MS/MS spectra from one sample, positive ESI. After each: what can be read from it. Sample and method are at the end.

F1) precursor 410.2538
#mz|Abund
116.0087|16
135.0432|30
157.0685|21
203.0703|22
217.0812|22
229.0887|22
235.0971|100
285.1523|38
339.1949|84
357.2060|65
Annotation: Composition C22H36NO6+; not identified further. Estimated probability 0.91. RT = 3.1 min.
Possible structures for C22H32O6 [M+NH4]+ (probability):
- CC12CCC3C(CCC4(O)CC(O)CCC34O)C1(O)CCC2C1=CC(=O)OC1 (19%)
- other (81%)

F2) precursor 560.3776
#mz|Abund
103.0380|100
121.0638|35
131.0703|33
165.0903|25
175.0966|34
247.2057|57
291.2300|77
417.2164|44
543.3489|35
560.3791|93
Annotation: Composition C29H54NO9+; not identified further. Estimated probability 0.97. RT = 4.1 min

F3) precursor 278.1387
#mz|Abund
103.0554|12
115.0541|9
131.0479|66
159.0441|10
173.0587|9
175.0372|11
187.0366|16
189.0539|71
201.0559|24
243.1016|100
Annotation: C15H20NO4+; most likely C15H16O4 as [M+NH4]+. No structure assigned. Likely class: Coumarins and derivatives. Estimated probability 0.92. RT = 2.8 min.
Possible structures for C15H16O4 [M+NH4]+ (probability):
- Isomeranzin, COc1ccc2ccc(=O)oc2c1CC(=O)C(C)C (26%)
- Meranzin, COc1ccc2ccc(=O)oc2c1CC1OC1(C)C (7%)
- other (67%)

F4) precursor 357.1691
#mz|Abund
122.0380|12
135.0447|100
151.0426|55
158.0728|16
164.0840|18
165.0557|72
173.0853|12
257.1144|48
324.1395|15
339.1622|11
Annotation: Main product ions: 339.1622 C21H23O4+, 257.1144 C16H17O3+, 165.0557 C9H9O3+, 135.0447 C8H7O2+. Composition C21H25O5+; not identified further. Estimated probability 0.94. RT = 3.1 min

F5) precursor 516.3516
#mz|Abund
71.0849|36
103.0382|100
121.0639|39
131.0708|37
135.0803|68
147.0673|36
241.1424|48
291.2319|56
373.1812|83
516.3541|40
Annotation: Composition C27H50NO8+; not identified further. Estimated probability 0.98. RT = 4.2 min

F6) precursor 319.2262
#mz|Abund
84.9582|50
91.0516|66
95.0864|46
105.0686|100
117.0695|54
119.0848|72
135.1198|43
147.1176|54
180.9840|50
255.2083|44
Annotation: Composition C20H31O3+; not identified further. Estimated probability 0.99. RT = 3.3 min.
Possible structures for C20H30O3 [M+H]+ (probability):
- Tripterifordin, CC1(O)CC23CCC4C5(C)CCCC4(COC5=O)C2CCC1C3 (7%)
- 14-deoxycrassin, C=C1C(=O)OC2CC1CCC(C)=CCCC(C)=CCCC2(C)O (4%)
- other (89%)

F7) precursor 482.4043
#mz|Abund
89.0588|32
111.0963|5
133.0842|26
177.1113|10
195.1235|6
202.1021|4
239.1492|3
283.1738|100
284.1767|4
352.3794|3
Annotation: Assigned ions: 283.1738 C12H27O7+, 195.1235 C8H19O5+. C25H56NO7+; most likely C25H52O7 as [M+NH4]+. No structure assigned. Likely class: Organooxygen compounds. Estimated probability 0.95. RT = 4.4 min.
Possible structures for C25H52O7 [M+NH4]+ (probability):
- CCCCCCCCCCCCCOCCOCCOCCOCCOCCOCCO (50%)
- other (50%)

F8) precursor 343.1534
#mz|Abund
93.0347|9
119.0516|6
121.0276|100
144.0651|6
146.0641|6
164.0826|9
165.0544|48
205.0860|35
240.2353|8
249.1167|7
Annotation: Composition C20H23O5+; not identified further. Estimated probability 0.95. RT = 3.1 min

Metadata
MS platform: Maxis II HD Bruker q-TOF
Study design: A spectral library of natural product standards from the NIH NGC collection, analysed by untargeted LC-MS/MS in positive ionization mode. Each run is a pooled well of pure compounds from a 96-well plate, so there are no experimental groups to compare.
Run type: standard
Material: 2-[(1S)-1-hydroxyethyl]-1H-quinazolin-4-one
Study: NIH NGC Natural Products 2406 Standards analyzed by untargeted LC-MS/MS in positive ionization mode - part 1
Tags: Natural Products, NIH, Standards, Spectral libraries, Pure compounds
Accession: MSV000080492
